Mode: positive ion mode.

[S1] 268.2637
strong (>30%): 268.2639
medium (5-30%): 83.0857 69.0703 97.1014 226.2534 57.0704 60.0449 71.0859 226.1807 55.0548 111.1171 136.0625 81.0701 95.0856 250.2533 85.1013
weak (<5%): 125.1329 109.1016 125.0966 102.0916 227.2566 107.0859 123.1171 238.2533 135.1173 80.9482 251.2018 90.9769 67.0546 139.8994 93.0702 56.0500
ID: The ion is C17H34NO+. Estimated probability 0.99. RT = 4.8 min.
Peak formulas, by exact mass: 55.0548 C4H7+ | 56.0500 C3H6N+ | 57.0704 C4H9+ | 60.0449 C2H6NO+ | 67.0546 C5H7+ | 69.0703 C5H9+ (loss of C12H25NO) | 71.0859 C5H11+ (loss of C12H23NO) | 81.0701 C6H9+ (loss of C11H25NO) | 83.0857 C6H11+ (loss of C11H23NO) | 85.1013 C6H13+ (loss of C11H21NO) | 93.0702 C7H9+ (loss of C10H25NO) | 95.0856 C7H11+ (loss of C10H23NO) | 97.1014 C7H13+ (loss of C10H21NO) | 102.0916 C5H12NO+ (loss of C12H22) | 107.0859 C8H11+ (loss of C9H23NO) | 109.1016 C8H13+ (loss of C9H21NO) | 111.1171 C8H15+ (loss of C9H19NO) | 123.1171 C9H15+ (loss of C8H19NO) | 125.0966 C8H13O+ (loss of C9H21N) | 125.1329 C9H17+ (loss of C8H17NO) | 135.1173 C10H15+ (loss of C7H19NO) | 226.2534 C15H32N+ (loss of C2H2O) | 238.2533 C16H32N+ (loss of CH2O) | 250.2533 C17H32N+ (loss of H2O) | 268.2639 C17H34NO+ precursor

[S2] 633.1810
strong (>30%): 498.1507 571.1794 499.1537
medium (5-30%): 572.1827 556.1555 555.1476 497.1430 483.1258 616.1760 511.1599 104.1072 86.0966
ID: C36H22FN8O3+ fits the precursor and fragments; [M+H]+ of C36H21FN8O3. Structure not assigned. RT = 4.9 min.
Peak formulas, by exact mass: 497.1430 C31H18FN4O2+ (loss of C5H4N4O) | 556.1555 C31H19FN7O3+ (loss of C5H3N) | 571.1794 C35H20FN8+ (loss of CH2O3)

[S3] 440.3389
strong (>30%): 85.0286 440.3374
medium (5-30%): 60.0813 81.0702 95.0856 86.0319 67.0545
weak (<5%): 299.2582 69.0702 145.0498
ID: Lipid: CAR 18:2;O (C25H45NO5, [M+H]+). RT = 4.9 min.
Peak formulas, by exact mass: 60.0813 C3H10N+ | 67.0545 C5H7+ | 69.0702 C5H9+ | 81.0702 C6H9+ | 85.0286 C4H5O2+ | 95.0856 C7H11+ | 145.0498 C6H9O4+ | 299.2582 C18H35O3+ (loss of C7H11NO2) | 440.3374 C25H46NO5+ precursor

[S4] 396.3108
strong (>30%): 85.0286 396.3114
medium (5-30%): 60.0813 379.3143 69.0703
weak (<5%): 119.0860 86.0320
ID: The ion is C23H42NO4+. Likely class: Fatty Acyls. Estimated probability 1.00. RT = 4.9 min.
Peak formulas, by exact mass: 60.0813 C3H10N+ | 69.0703 C5H9+ | 85.0286 C4H5O2+ | 119.0860 C9H11+ | 396.3114 C23H42NO4+ precursor

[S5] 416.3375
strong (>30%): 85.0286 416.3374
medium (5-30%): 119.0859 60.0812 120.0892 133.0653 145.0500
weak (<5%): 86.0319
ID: Lipid: CAR 16:0;O (C23H45NO5, [M+H]+). RT = 5.0 min.
Peak formulas, by exact mass: 60.0812 C3H10N+ | 85.0286 C4H5O2+ | 119.0859 C9H11+ | 133.0653 C9H9O+ | 145.0500 C6H9O4+ | 416.3374 C23H46NO5+ precursor

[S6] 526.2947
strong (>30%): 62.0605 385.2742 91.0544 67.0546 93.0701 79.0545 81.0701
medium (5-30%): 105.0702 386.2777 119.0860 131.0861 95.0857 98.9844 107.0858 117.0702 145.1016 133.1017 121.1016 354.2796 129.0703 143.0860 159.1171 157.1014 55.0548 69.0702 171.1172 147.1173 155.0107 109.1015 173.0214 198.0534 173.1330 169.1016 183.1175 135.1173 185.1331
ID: lysophosphatidylethanolamine; LPE 22:6; C27H44NO7P; [M+H]+. The chain is known only by its carbons and double bonds. RT = 5.0 min.
Peak formulas, by exact mass: 55.0548 C4H7+ | 62.0605 C2H8NO+ | 67.0546 C5H7+ | 69.0702 C5H9+ | 79.0545 C6H7+ | 81.0701 C6H9+ | 91.0544 C7H7+ | 93.0701 C7H9+ | 95.0857 C7H11+ | 98.9844 H4O4P+ | 105.0702 C8H9+ | 107.0858 C8H11+ | 109.1015 C8H13+ | 117.0702 C9H9+ | 119.0860 C9H11+ | 121.1016 C9H13+ | 129.0703 C10H9+ | 131.0861 C10H11+ | 133.1017 C10H13+ | 135.1173 C10H15+ | 143.0860 C11H11+ | 145.1016 C11H13+ | 147.1173 C11H15+ | 155.0107 C3H8O5P+ | 157.1014 C12H13+ | 159.1171 C12H15+ | 169.1016 C13H13+ | 171.1172 C13H15+ | 173.0214 C3H10O6P+ | 173.1330 C13H17+ | 183.1175 C14H15+ | 185.1331 C14H17+ | 198.0534 C5H13NO5P+ | 354.2796 C24H36NO+ (loss of C3H9O6P) | 385.2742 C25H37O3+ (loss of C2H8NO4P)

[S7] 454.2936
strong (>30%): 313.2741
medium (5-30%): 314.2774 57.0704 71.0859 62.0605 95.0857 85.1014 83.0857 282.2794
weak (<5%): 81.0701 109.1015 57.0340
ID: Lipid: LPE 16:0 (C21H44NO7P, [M+H]+). The spectrum gives chain length, not branching or attachment site. RT = 5.1 min.
Peak formulas, by exact mass: 57.0340 C3H5O+ | 57.0704 C4H9+ | 62.0605 C2H8NO+ | 71.0859 C5H11+ | 81.0701 C6H9+ | 83.0857 C6H11+ | 85.1014 C6H13+ | 95.0857 C7H11+ | 109.1015 C8H13+ | 282.2794 C18H36NO+ (loss of C3H9O6P) | 313.2741 C19H37O3+ (loss of C2H8NO4P)

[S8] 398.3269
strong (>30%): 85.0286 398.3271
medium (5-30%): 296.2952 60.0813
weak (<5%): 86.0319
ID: [M+H]+ of CAR 16:1, C23H43NO4 (rule-based lipid annotation). The chain is known only by its carbons and double bonds. RT = 5.1 min.
Peak formulas, by exact mass: 60.0813 C3H10N+ | 85.0286 C4H5O2+ | 296.2952 C19H38NO+ (loss of C4H6O3) | 398.3271 C23H44NO4+ precursor

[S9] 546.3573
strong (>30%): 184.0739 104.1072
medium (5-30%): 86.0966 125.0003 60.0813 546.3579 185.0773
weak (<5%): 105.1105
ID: LPC 20:3, C28H52NO7P, [M+H]+; lysophosphatidylcholine by its class-specific fragments. The chain is known only by its carbons and double bonds. RT = 5.1 min.
Peak formulas, by exact mass: 60.0813 C3H10N+ | 86.0966 C5H12N+ | 104.1072 C5H14NO+ | 125.0003 C2H6O4P+ | 184.0739 C5H15NO4P+ | 546.3579 C28H53NO7P+ precursor

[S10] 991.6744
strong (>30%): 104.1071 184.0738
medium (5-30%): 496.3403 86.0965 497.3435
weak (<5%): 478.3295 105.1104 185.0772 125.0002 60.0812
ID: The ion is C48H101N2O14P2+. Likely class: Glycerophospholipids. Estimated probability 0.98. RT = 5.1 min.
Peak formulas, by exact mass: 60.0812 C3H10N+ | 86.0965 C5H12N+ | 104.1071 C5H14NO+ | 125.0002 C2H6O4P+ | 184.0738 C5H15NO4P+ | 478.3295 C24H49NO6P+ | 496.3403 C24H51NO7P+

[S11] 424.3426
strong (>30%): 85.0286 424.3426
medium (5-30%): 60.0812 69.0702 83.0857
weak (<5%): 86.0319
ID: The ion is C25H46NO4+. Likely class: Fatty Acyls. Estimated probability 1.00. RT = 5.2 min.
Peak formulas, by exact mass: 60.0812 C3H10N+ | 69.0702 C5H9+ | 83.0857 C6H11+ | 85.0286 C4H5O2+ | 424.3426 C25H46NO4+ precursor

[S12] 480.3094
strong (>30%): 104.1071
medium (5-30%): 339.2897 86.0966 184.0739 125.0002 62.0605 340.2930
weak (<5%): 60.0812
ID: The ion is C23H47NO7P+. Likely class: Glycerophospholipids. Estimated probability 1.00. RT = 5.2 min.
Peak formulas, by exact mass: 60.0812 C3H10N+ | 62.0605 C2H8NO+ | 86.0966 C5H12N+ | 104.1071 C5H14NO+ | 125.0002 C2H6O4P+ | 184.0739 C5H15NO4P+ | 339.2897 C21H39O3+ (loss of C2H8NO4P)

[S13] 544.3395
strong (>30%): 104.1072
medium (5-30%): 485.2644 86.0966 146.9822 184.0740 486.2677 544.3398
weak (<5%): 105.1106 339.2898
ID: [M+Na]+ of LPC 18:1, C26H52NO7P; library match, given at the level the spectrum supports. Compound class: lysophosphatidylcholine. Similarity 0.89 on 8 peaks. RT = 5.2 min.
Peak formulas, by exact mass: 86.0966 C5H12N+ | 104.1072 C5H14NO+ | 146.9822 C2H5NaO4P+ | 339.2898 C21H39O3+ | 485.2644 C23H43NaO7P+ (loss of C3H9N) | 544.3398 C26H52NNaO7P+ precursor

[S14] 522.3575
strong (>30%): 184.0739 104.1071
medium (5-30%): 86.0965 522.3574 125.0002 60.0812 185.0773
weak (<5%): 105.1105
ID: lysophosphatidylcholine; LPC 18:1; C26H52NO7P; [M+H]+. The chain is known only by its carbons and double bonds. RT = 5.2 min.
Peak formulas, by exact mass: 60.0812 C3H10N+ | 86.0965 C5H12N+ | 104.1071 C5H14NO+ | 125.0002 C2H6O4P+ | 184.0739 C5H15NO4P+ | 522.3574 C26H53NO7P+ precursor

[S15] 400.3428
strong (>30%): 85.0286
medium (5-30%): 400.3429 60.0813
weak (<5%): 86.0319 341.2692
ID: The ion is C23H46NO4+. Likely class: Fatty Acyls. Estimated probability 1.00. RT = 5.2 min.
Peak formulas, by exact mass: 60.0813 C3H10N+ | 85.0286 C4H5O2+ | 341.2692 C20H37O4+ (loss of C3H9N) | 400.3429 C23H46NO4+ precursor

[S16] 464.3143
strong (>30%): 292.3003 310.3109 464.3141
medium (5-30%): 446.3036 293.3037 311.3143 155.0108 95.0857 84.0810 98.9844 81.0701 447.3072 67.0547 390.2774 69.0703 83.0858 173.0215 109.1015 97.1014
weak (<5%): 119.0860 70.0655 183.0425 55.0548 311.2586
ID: C23H47NO6P+; most likely C23H46NO6P as [M+H]+. No structure assigned. Likely class: Glycerophospholipids. Estimated probability 0.97. RT = 5.2 min.
Chance of each structure for C23H46NO6P [M+H]+: CCCCCC=CCC=CCCCCCCCCNCCOP(=O)(O)OCC(O)CO (in silico): 0.13 | none of these: 0.87
Peak formulas, by exact mass: 55.0548 C4H7+ | 67.0547 C5H7+ | 69.0703 C5H9+ | 70.0655 C4H8N+ | 81.0701 C6H9+ | 83.0858 C6H11+ | 84.0810 C5H10N+ | 95.0857 C7H11+ | 97.1014 C7H13+ | 98.9844 H4O4P+ | 109.1015 C8H13+ | 119.0860 C9H11+ | 155.0108 C3H8O5P+ | 173.0215 C3H10O6P+ | 183.0425 C5H12O5P+ | 292.3003 C20H38N+ (loss of C3H9O6P) | 310.3109 C20H40NO+ (loss of C3H7O5P) | 311.2586 C19H35O3+ (loss of C4H12NO3P) | 390.2774 C20H41NO4P+ (loss of C3H6O2) | 446.3036 C23H45NO5P+ (loss of H2O) | 464.3141 C23H47NO6P+ precursor

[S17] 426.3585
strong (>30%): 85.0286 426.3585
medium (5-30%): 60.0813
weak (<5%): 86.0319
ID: The ion is C25H48NO4+. Likely class: Fatty Acyls. Estimated probability 1.00. RT = 5.3 min.
Peak formulas, by exact mass: 60.0813 C3H10N+ | 85.0286 C4H5O2+ | 426.3585 C25H48NO4+ precursor

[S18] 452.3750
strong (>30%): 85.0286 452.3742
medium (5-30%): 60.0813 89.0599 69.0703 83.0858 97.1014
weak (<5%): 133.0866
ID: The ion is C27H50NO4+. Likely class: Fatty Acyls. Estimated probability 1.00. RT = 5.3 min.
Peak formulas, by exact mass: 60.0813 C3H10N+ | 69.0703 C5H9+ | 83.0858 C6H11+ | 85.0286 C4H5O2+ | 97.1014 C7H13+ | 452.3742 C27H50NO4+ precursor

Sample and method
Source: Mus musculus
Mass spectrometer: Q Exactive
Study design: Mice were raised for 10 weeks under normal oxygen or intermittent hypoxia.
Material: aorta
Project: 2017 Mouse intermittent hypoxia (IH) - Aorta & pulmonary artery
